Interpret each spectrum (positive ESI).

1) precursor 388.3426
81.0701 | 11 [C6H9+]
83.0858 | 8 [C6H11+]
90.0915 | 100 [C4H12NO+]
95.0856 | 12 [C7H11+]
97.1013 | 9 [C7H13+]
106.0864 | 6 [C4H12NO2+]
109.1013 | 9 [C8H13+]
123.1169 | 6 [C9H15+]
245.2267 | 6
263.2374 | 6
299.2584 | 7 [C18H35O3+ (loss of C4H11NO)]
352.3215 | 43 [C22H42NO2+ (loss of 2 H2O)]
370.3326 | 28 [C22H44NO3+ (loss of H2O)]
388.3431 | 12 [C22H46NO4+ precursor]
Which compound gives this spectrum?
C22H46NO4+; most likely C22H45NO4 as [M+H]+. No structure assigned. Estimated probability 0.97. tR 596 s.
Candidates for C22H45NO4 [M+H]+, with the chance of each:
- CCCCCCCCC(O)C(O)CCCCCCCC(=O)NC(C)(C)CO (in silico) (0.12)
- CCCCCCCCC(O)C(O)CCCCCCCC(=O)OCC(C)(C)N (in silico) (0.07)
- 12-(diethylamino)-9,10-dihydroxyoctadecanoic acid, CCCCCCC(CC(O)C(O)CCCCCCCC(=O)O)N(CC)CC (0.05)
- something else (0.76)

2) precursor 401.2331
95.0857 | 26 [C7H11+]
107.0856 | 19 [C8H11+]
109.1014 | 20 [C8H13+]
121.1015 | 34 [C9H13+]
147.1170 | 23 [C11H15+]
159.1172 | 17 [C12H15+]
173.1327 | 19 [C13H17+]
281.2270 | 24 [C21H29+ (loss of C3H4O5)]
309.2219 | 45 [C22H29O+ (loss of C2H4O4)]
312.2982 | 22
327.2326 | 64 [C22H31O2+ (loss of C2H2O3)]
337.2170 | 20 [C23H29O2+ (loss of CH2O2 + H2O)]
355.2276 | 100 [C23H31O3+ (loss of CH2O2)]
401.2330 | 20 [C24H33O5+ precursor]
Best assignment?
The ion is C24H33O5+. Estimated probability 1.00. tR 570 s.

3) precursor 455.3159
95.0857 | 31 [C7H11+]
107.0857 | 23 [C8H11+]
109.1013 | 22 [C8H13+]
111.0806 | 54 [C7H11O+]
121.1013 | 23 [C9H13+]
123.0806 | 100 [C8H11O+]
133.1013 | 22
145.1013 | 24 [C11H13+]
161.1326 | 23 [C12H17+]
173.1327 | 26 [C13H17+]
187.1483 | 31 [C14H19+]
391.3005 | 52 [C28H39O+ (loss of CH2O2 + H2O)]
437.3062 | 38 [C29H41O3+ (loss of H2O)]
455.3158 | 52 [C29H43O4+ precursor]
What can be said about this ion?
C29H43O4+; most likely C29H42O4 as [M+H]+. No structure assigned. Estimated probability 0.73. tR 604 s.

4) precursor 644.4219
85.0651 | 1
87.0443 | 1
98.9843 | 2
99.0804 | 2
101.0963 | 1
103.0755 | 12 [C5H11O2+]
115.0756 | 6 [C6H11O2+]
117.0911 | 29 [C6H13O2+]
131.0704 | 100 [C6H11O3+]
157.1226 | 1
175.1331 | 13 [C9H19O3+]
189.1124 | 5 [C9H17O4+]
233.1752 | 4 [C12H25O4+]
247.1546 | 2
Best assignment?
C30H62NO13+; most likely C30H58O13 as [M+NH4]+. No structure assigned. Estimated probability 0.98. tR 541 s.

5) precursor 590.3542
87.0443 | 29 [C4H7O2+]
89.0599 | 17 [C4H9O2+]
97.1014 | 38 [C7H13+]
103.0392 | 45 [C4H7O3+]
121.0649 | 13 [C8H9O+]
131.0706 | 15 [C6H11O3+]
133.0861 | 12
139.1119 | 11 [C9H15O+]
165.0548 | 9 [C9H9O3+]
175.0972 | 12 [C8H15O4+]
509.3140 | 10
537.3063 | 11 [C29H45O9+ (loss of 2 H2O + NH3)]
555.3173 | 100 [C29H47O10+ (loss of H2O + NH3)]
590.3628 | 8
Best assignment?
C29H52NO11+; most likely C29H48O11 as [M+NH4]+. No structure assigned. Estimated probability 0.99. tR 553 s.

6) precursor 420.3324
83.0858 | 15 [C6H11+]
89.0599 | 53
93.0700 | 14 [C7H9+]
95.0856 | 32 [C7H11+]
107.0856 | 28 [C8H11+]
109.1013 | 21 [C8H13+]
121.1013 | 23 [C9H13+]
133.0861 | 30
135.1170 | 95 [C10H15+]
149.1327 | 10 [C11H17+]
151.0967 | 20 [C6H15O4+]
153.1276 | 16 [C10H17O+]
191.1796 | 31 [C14H23+]
195.1229 | 100 [C8H19O5+]
Best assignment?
C22H46NO6+; most likely C22H42O6 as [M+NH4]+. No structure assigned. Estimated probability 0.91. tR 582 s.

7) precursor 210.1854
83.0858 | 18 [C6H11+ (loss of C7H13NO)]
84.0447 | 1
85.1016 | 1
93.0702 | 1
95.0857 | 2
109.1013 | 1
122.1047 | 1
128.1071 | 68 [C7H14NO+ (loss of C6H10)]
136.1204 | 1
150.1362 | 1
164.1075 | 1
192.1021 | 1
210.1855 | 100 [C13H24NO+ precursor]
Best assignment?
The ion is C13H24NO+. Estimated probability 1.00. tR 588 s.

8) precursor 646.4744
85.1014 | 19 [C6H13+]
87.0442 | 9 [C4H7O2+]
89.0599 | 100 [C4H9O2+]
117.0911 | 8 [C6H13O2+]
127.1482 | 3 [C9H19+]
131.0704 | 3 [C6H11O3+]
133.0861 | 53
171.1746 | 3
177.1124 | 16 [C8H17O4+]
215.2009 | 5 [C13H27O2+]
221.1384 | 3 [C10H21O5+]
259.2274 | 4 [C15H31O3+]
629.4483 | 3 [C31H65O12+ (loss of NH3)]
646.4724 | 3 [C31H68NO12+ precursor]
Annotation?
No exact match. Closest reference: Polidocanol, CCCCCCCCCCCCOCCOCCOCCOCCOCCOCCOCCOCCOCCO ([M+NH4]+ 600.4681), shifted by +46.0055 (+CH2O2). That gives C31H64O12 ([M+NH4]+). Treat the relationship as a lead only. tR 597 s.

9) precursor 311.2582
79.0545 | 13 [C6H7+]
81.0701 | 43 [C6H9+]
83.0858 | 35 [C6H11+]
93.0700 | 25 [C7H9+]
95.0856 | 43 [C7H11+]
97.1013 | 25 [C7H13+]
107.0856 | 24 [C8H11+]
109.1013 | 26 [C8H13+]
121.1013 | 31 [C9H13+ (loss of C10H22O3)]
123.1169 | 13 [C9H15+ (loss of C10H20O3)]
135.1169 | 25 [C10H15+ (loss of C9H20O3)]
149.1328 | 12 [C11H17+ (loss of C8H18O3)]
275.2011 | 19
311.2584 | 100 [C19H35O3+ precursor]
What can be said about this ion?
The ion is C19H35O3+. Estimated probability 1.00. tR 584 s.

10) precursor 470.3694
81.0702 | 7 [C6H9+]
85.1014 | 25 [C6H13+]
87.0442 | 6 [C4H7O2+]
89.0599 | 100 [C4H9O2+]
95.0856 | 8 [C7H11+]
107.0854 | 7 [C8H11+]
127.1482 | 7 [C9H19+]
133.0861 | 68
177.1124 | 18 [C8H17O4+]
215.2007 | 8 [C13H27O2+]
236.1495 | 32 [C10H22NO5+]
327.2014 | 17 [C14H31O8+ (loss of C9H21N)]
452.3410 | 8
453.3428 | 16 [C23H49O8+ (loss of NH3)]
Annotation?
The ion is C23H52NO8+. Class: Organooxygen compounds. Estimated probability 0.99. tR 594 s.

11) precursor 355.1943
81.0700 | 14 [C6H9+]
83.0857 | 18 [C6H11+]
95.0856 | 19 [C7H11+]
97.1013 | 15 [C7H13+]
107.0492 | 100 [C7H7O+]
121.0649 | 50 [C8H9O+]
133.0649 | 33 [C9H9O+]
147.0805 | 34 [C10H11O+]
159.0806 | 21 [C11H11O+ (loss of C8H20O3S)]
171.0112 | 22 [C7H7O3S+ (loss of C12H24O)]
185.0268 | 27 [C8H9O3S+ (loss of C11H22O)]
197.0267 | 15 [C9H9O3S+ (loss of C10H22O)]
314.1787 | 14
337.1826 | 87 [C19H29O3S+ (loss of H2O)]
Which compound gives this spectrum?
Best ion formula, uncertain: C19H31O4S+. Estimated probability 0.79. tR 536 s.

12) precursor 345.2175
146.0602 | 19 [C9H8NO+ (loss of C11H21NO2)]
147.0554 | 24 [C8H7N2O+ (loss of C12H22O2)]
161.0713 | 7 [C9H9N2O+ (loss of C11H20O2)]
162.0551 | 4 [C9H8NO2+ (loss of C11H21NO)]
172.0395 | 5 [C10H6NO2+ (loss of C10H23NO)]
205.0610 | 7 [C10H9N2O3+ (loss of C10H20)]
206.0688 | 11 [C10H10N2O3+•]
207.0768 | 5 [C10H11N2O3+ (loss of C10H18)]
216.0660 | 5 [C12H10NO3+ (loss of C8H19N)]
219.0768 | 13 [C11H11N2O3+ (loss of C9H18)]
284.2013 | 31 [C19H26NO+ (loss of CH3NO2)]
285.1965 | 100 [C18H25N2O+ (loss of C2H4O2)]
327.2039 | 4
345.2177 | 93 [C20H29N2O3+ precursor]
Annotation?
C20H29N2O3+; most likely C20H28N2O3 as [M+H]+. No structure assigned. Estimated probability 0.85. tR 541 s.

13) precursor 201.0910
81.0700 | 2
95.0854 | 1
109.1014 | 1
117.0699 | 2
119.0857 | 1
131.0858 | 3 [C10H11+ (loss of C3H2O2)]
133.1011 | 2
144.0571 | 12 [C10H8O+•]
145.1013 | 7 [C11H13+ (loss of C2O2)]
159.0806 | 65 [C11H11O+ (loss of C2H2O)]
159.1162 | 3
173.0963 | 2
173.1322 | 1
201.0912 | 100 [C13H13O2+ precursor]
Best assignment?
The ion is C13H13O2+. Class: Naphthalenes. Estimated probability 1.00. tR 546 s.

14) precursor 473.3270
95.0857 | 24 [C7H11+]
107.0857 | 21 [C8H11+]
119.0857 | 20 [C9H11+]
135.1170 | 28 [C10H15+]
145.1014 | 22 [C11H13+]
149.0964 | 100 [C10H13O+]
185.1327 | 33 [C14H17+]
187.1484 | 32 [C14H19+]
199.1483 | 22 [C15H19+]
409.3119 | 19
427.3218 | 31
437.3065 | 21 [C29H41O3+ (loss of 2 H2O)]
455.3198 | 22
473.3222 | 21 [C29H45O5+ precursor]
What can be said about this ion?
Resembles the [M+H]+ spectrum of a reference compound (C=C(C)C1CCC2(C(=O)O)CCC3(C)C(CCC4C5(C)CCC(=O)C(C)(C)C5C(O)CC43C)C12, m/z 471.3469); the precursor differs by +O -CH2. Ion C29H45O5+, neutral C29H44O5. The formula is firmer than the structure. tR 554 s.

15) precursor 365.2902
81.0701 | 5 [C6H9+]
85.1014 | 13 [C6H13+]
89.0599 | 100 [C4H9O2+]
95.0857 | 7 [C7H11+]
107.0856 | 4
109.1013 | 4
119.0856 | 4
121.1012 | 4 [C9H13+]
133.0861 | 55
151.0968 | 5 [C6H15O4+]
177.1126 | 7 [C8H17O4+ (loss of C11H24O2)]
195.1229 | 5 [C8H19O5+ (loss of C11H22O)]
239.1492 | 20 [C10H23O6+ (loss of C9H18)]
347.2050 | 3
Best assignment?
C19H41O6+; most likely C19H40O6 as [M+H]+. No structure assigned. Class: Organooxygen compounds. Estimated probability 0.97. tR 599 s.
Candidates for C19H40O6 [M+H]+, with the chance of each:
- 3,6,9,12,15-Pentaoxatetracosan-1-ol, CCCCCCCCCOCCOCCOCCOCCOCCO (0.44)
- CCCCCC(C)CCOCCOCCOCCOCCOCCO (0.06)
- CCCCCCC(C)COCCOCCOCCOCCOCCO (0.04)
- CC(C)CCCCCCOCCOCCOCCOCCOCCO (0.04)
- CCC(C)CCCCCOCCOCCOCCOCCOCCO (0.03)
- something else (0.39)

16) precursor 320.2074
81.0702 | 4
91.0545 | 7 [C7H7+]
95.0857 | 6 [C7H11+]
97.1013 | 3
109.1015 | 5 [C8H13+]
113.0600 | 76 [C6H9O2+]
115.0756 | 100 [C6H11O2+]
123.1171 | 2
136.1123 | 4
147.1168 | 2
165.1641 | 2
183.1749 | 5 [C12H23O+ (loss of C3H7NO5)]
274.2184 | 3
302.2152 | 6
Best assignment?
The ion is C15H30NO6+. Estimated probability 0.98. tR 570 s.

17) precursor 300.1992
79.0545 | 28 [C6H7+]
81.0701 | 31 [C6H9+]
93.0700 | 44 [C7H9+]
95.0856 | 27 [C7H11+]
107.0856 | 34 [C8H11+ (loss of C8H19NO2S)]
109.1012 | 17 [C8H13+ (loss of C8H17NO2S)]
121.1013 | 35 [C9H13+ (loss of C7H17NO2S)]
123.1168 | 15 [C9H15+ (loss of C7H15NO2S)]
139.0756 | 16 [C8H11O2+ (loss of C8H19NS)]
156.1749 | 18 [C10H22N+ (loss of C6H8O2S)]
161.1326 | 16 [C12H17+ (loss of C4H13NO2S)]
163.1482 | 100 [C12H19+ (loss of C4H11NO2S)]
187.1481 | 14 [C14H19+ (loss of C2H11NO2S)]
283.1717 | 40
Identity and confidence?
The ion is C16H30NO2S+. Estimated probability 0.93. tR 544 s.

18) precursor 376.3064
83.0858 | 16 [C6H11+]
84.0810 | 19
89.0599 | 29
93.0700 | 14 [C7H9+]
95.0856 | 39 [C7H11+]
107.0857 | 32 [C8H11+]
109.1013 | 22 [C8H13+]
121.1013 | 26 [C9H13+]
133.0861 | 16
135.1170 | 100 [C10H15+]
151.0967 | 56 [C6H15O4+]
153.1275 | 17 [C10H17O+]
191.1796 | 31 [C14H23+ (loss of C6H19NO5)]
242.2482 | 37 [C15H32NO+ (loss of C5H10O4)]
Annotation?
The ion is C20H42NO5+. Estimated probability 0.93. tR 580 s.

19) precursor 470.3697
81.0703 | 17 [C6H9+]
89.0599 | 82 [C4H9O2+]
95.0859 | 17 [C7H11+]
103.0755 | 44 [C5H11O2+]
107.0858 | 15 [C8H11+]
115.1120 | 95 [C7H15O+]
117.0544 | 15 [C5H9O3+]
117.0913 | 31 [C6H13O2+]
121.1014 | 18 [C9H13+]
147.1019 | 43 [C7H15O3+]
159.1381 | 24 [C9H19O2+]
173.1540 | 100 [C10H21O2+]
205.1427 | 16 [C10H21O4+]
310.2041 | 15
Identity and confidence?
C23H52NO8+; most likely C23H48O8 as [M+NH4]+. No structure assigned. Class: Organooxygen compounds. Estimated probability 0.95. tR 572 s.

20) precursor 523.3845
79.0545 | 4 [C6H7+]
81.0701 | 22 [C6H9+]
95.0856 | 7 [C7H11+]
97.0650 | 14 [C6H9O+]
99.0806 | 41 [C6H11O+]
101.0962 | 12 [C6H13O+]
107.0857 | 5 [C8H11+]
109.1012 | 4
115.0755 | 50 [C6H11O2+]
117.0912 | 21 [C6H13O2+]
119.0859 | 4 [C9H11+]
135.1169 | 6 [C10H15+]
157.1226 | 100 [C9H17O2+]
175.1337 | 5 [C9H19O3+]
What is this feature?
The ion is C27H55O9+. Another ion of the same compound would help confirm this. Estimated probability 0.97. tR 600 s.

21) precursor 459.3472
95.0856 | 45 [C7H11+]
119.0856 | 40 [C9H11+]
121.1013 | 41 [C9H13+]
145.1013 | 34 [C11H13+]
161.1326 | 35 [C12H17+]
173.1327 | 45 [C13H17+]
175.1483 | 39 [C13H19+]
177.1639 | 75 [C13H21+]
187.1483 | 87 [C14H19+]
189.1639 | 42 [C14H21+]
201.1639 | 47 [C15H21+]
233.1539 | 100 [C15H21O2+]
247.1695 | 40 [C16H23O2+]
423.3267 | 31 [C29H43O2+ (loss of 2 H2O)]
Best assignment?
C29H47O4+; most likely C29H46O4 as [M+H]+. No structure assigned. Estimated probability 0.98. tR 595 s.

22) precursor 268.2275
81.0701 | 4 [C6H9+ (loss of C10H21NO2)]
83.0856 | 2 [C6H11+ (loss of C10H19NO2)]
85.1014 | 7 [C6H13+ (loss of C10H17NO2)]
86.0602 | 12 [C4H8NO+ (loss of C12H22O)]
95.0856 | 7 [C7H11+ (loss of C9H19NO2)]
98.0602 | 14 [C5H8NO+ (loss of C11H22O)]
109.1014 | 4 [C8H13+ (loss of C8H17NO2)]
113.0963 | 9 [C7H13O+ (loss of C9H17NO)]
124.0758 | 4 [C7H10NO+ (loss of C9H20O)]
130.0500 | 2
183.1745 | 3 [C12H23O+ (loss of C4H7NO)]
250.1884 | 2
250.2169 | 4 [C16H28NO+ (loss of H2O)]
268.2276 | 100 [C16H30NO2+ precursor]
Identity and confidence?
The ion is C16H30NO2+. Estimated probability 1.00. tR 577 s.

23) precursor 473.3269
81.0702 | 45 [C6H9+]
95.0857 | 62 [C7H11+]
107.0856 | 49 [C8H11+]
109.1013 | 50 [C8H13+]
119.0857 | 54 [C9H11+]
121.1014 | 44 [C9H13+]
145.1015 | 45 [C11H13+]
149.0965 | 100 [C10H13O+]
159.1171 | 44 [C12H15+]
185.1328 | 56 [C14H17+]
187.1484 | 60 [C14H19+]
427.3234 | 61
437.3066 | 57 [C29H41O3+ (loss of 2 H2O)]
455.3199 | 80
Annotation?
C29H45O5+; most likely C29H44O5 as [M+H]+. No structure assigned. Estimated probability 0.92. tR 574 s.

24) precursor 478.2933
81.0702 | 15 [C6H9+]
83.0858 | 10 [C6H11+]
89.0599 | 24 [C4H9O2+]
93.0700 | 9 [C7H9+]
95.0857 | 22 [C7H11+]
107.0857 | 11 [C8H11+]
109.1013 | 13 [C8H13+]
121.1014 | 10 [C9H13+]
133.0861 | 8
135.1169 | 27 [C10H15+]
177.1125 | 10 [C8H17O4+]
191.1796 | 7 [C14H23+]
253.1649 | 19
337.2742 | 100 [C21H37O3+ (loss of C2H8NO4P)]
Annotation?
lysophosphatidylethanolamine; LPE 18:2; C23H44NO7P; [M+H]+. tR 596 s.

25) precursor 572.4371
83.0858 | 4 [C6H11+]
85.1014 | 20 [C6H13+]
87.0443 | 7 [C4H7O2+]
89.0599 | 62 [C4H9O2+]
107.0491 | 6 [C7H7O+]
117.0911 | 7 [C6H13O2+]
133.0860 | 34
141.1638 | 2
177.1123 | 11 [C8H17O4+]
178.0865 | 100 [C10H12NO2+]
201.1850 | 4
221.1385 | 2
276.0637 | 3
555.4094 | 4
What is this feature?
The ion is C28H62NO10+. Estimated probability 1.00. tR 604 s.

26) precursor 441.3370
95.0856 | 41 [C7H11+]
109.1013 | 32 [C8H13+]
119.0857 | 35 [C9H11+]
121.1013 | 32 [C9H13+]
145.1013 | 30 [C11H13+]
147.1170 | 27 [C11H15+]
161.1326 | 30 [C12H17+]
173.1326 | 37 [C13H17+]
175.1483 | 27 [C13H19+]
177.1639 | 38 [C13H21+]
187.1483 | 72 [C14H19+]
189.1639 | 28 [C14H21+]
201.1639 | 32 [C15H21+]
233.1539 | 100 [C15H21O2+]
What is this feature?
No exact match. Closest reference: Obeticholic acid, CCC1C(O)C2C3CCC(C(C)CCC(=O)O)C3(C)CCC2C2(C)CCC(O)CC12 ([M+H-2H2O]+ 385.3101), shifted by +56.0262 (+C3H4O). That gives C29H45O3+. The link is tentative. tR 597 s.

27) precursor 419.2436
95.0857 | 10 [C7H11+]
107.0856 | 8 [C8H11+]
109.1013 | 8 [C8H13+]
121.1013 | 18 [C9H13+]
147.1170 | 11 [C11H15+]
173.1327 | 10 [C13H17+]
273.1489 | 8 [C17H21O3+ (loss of C7H14O3)]
281.2267 | 19 [C21H29+ (loss of C3H6O6)]
309.2216 | 28 [C22H29O+ (loss of C2H6O5)]
327.2324 | 71 [C22H31O2+ (loss of C2H4O4)]
337.2167 | 12 [C23H29O2+ (loss of CH6O4)]
355.2274 | 100 [C23H31O3+ (loss of CH2O2 + H2O)]
373.2380 | 42 [C23H33O4+ (loss of CH2O2)]
401.2327 | 36 [C24H33O5+ (loss of H2O)]
What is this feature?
The ion is C24H35O6+. Estimated probability 1.00. tR 569 s.

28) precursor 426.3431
81.0702 | 12 [C6H9+]
85.1014 | 24 [C6H13+]
89.0599 | 100 [C4H9O2+]
95.0856 | 17 [C7H11+]
107.0856 | 9 [C8H11+]
109.1014 | 11 [C8H13+]
117.0910 | 17 [C6H13O2+]
121.1012 | 13 [C9H13+]
133.0861 | 70
177.1125 | 22 [C8H17O4+]
214.1804 | 30 [C12H24NO2+]
215.2004 | 10 [C13H27O2+]
283.1761 | 25 [C12H27O7+ (loss of C9H21N)]
409.3166 | 18 [C21H45O7+ (loss of NH3)]
Annotation?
The ion is C21H48NO7+. Class: Organooxygen compounds. Estimated probability 0.99. tR 595 s.

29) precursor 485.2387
79.0546 | 13 [C6H7+]
81.0701 | 67 [C6H9+]
95.0857 | 10 [C7H11+]
99.0806 | 67 [C6H11O+]
107.0857 | 12 [C8H11+]
109.1015 | 9 [C8H13+]
121.1014 | 9 [C9H13+]
133.1013 | 8
153.0912 | 8 [C9H13O2+]
171.1019 | 100 [C9H15O3+]
225.1125 | 88 [C12H17O4+]
243.1223 | 15 [C12H19O5+]
413.2179 | 9 [C21H33O8+ (loss of C3H4O2)]
467.2243 | 10
What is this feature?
The ion is C24H37O10+. Estimated probability 0.96. tR 593 s.

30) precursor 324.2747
97.1013 | 6 [C7H13+]
101.0962 | 6 [C6H13O+]
115.1119 | 84 [C7H15O+]
117.0911 | 47 [C6H13O2+]
131.1069 | 3
173.1332 | 3
173.1538 | 100 [C10H21O2+ (loss of C6H17NO3)]
174.1362 | 4
175.1330 | 6 [C9H19O3+ (loss of C7H19NO2)]
193.1437 | 3
207.1016 | 3
231.1955 | 4
260.2090 | 4
307.2482 | 45 [C16H35O5+ (loss of NH3)]
Annotation?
C16H38NO5+; most likely C16H34O5 as [M+NH4]+. No structure assigned. Class: Organooxygen compounds. Estimated probability 0.98. tR 542 s.
Candidates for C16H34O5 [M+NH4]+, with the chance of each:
- CCCCOCC(C)OCC(C)OCC(C)OCC(C)O (0.45)
- 3-[3-[3-(3-butoxypropoxy)propoxy]propoxy]propan-1-ol, CCCCOCCCOCCCOCCCOCCCO (0.16)
- 2-[2-[2-(2-butoxypropoxy)propoxy]propoxy]propan-1-ol, CCCCOC(C)COC(C)COC(C)COC(C)CO (0.04)
- something else (0.35)

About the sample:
Source given for the study: environmental samples
MS platform: Q Exactive
Preparation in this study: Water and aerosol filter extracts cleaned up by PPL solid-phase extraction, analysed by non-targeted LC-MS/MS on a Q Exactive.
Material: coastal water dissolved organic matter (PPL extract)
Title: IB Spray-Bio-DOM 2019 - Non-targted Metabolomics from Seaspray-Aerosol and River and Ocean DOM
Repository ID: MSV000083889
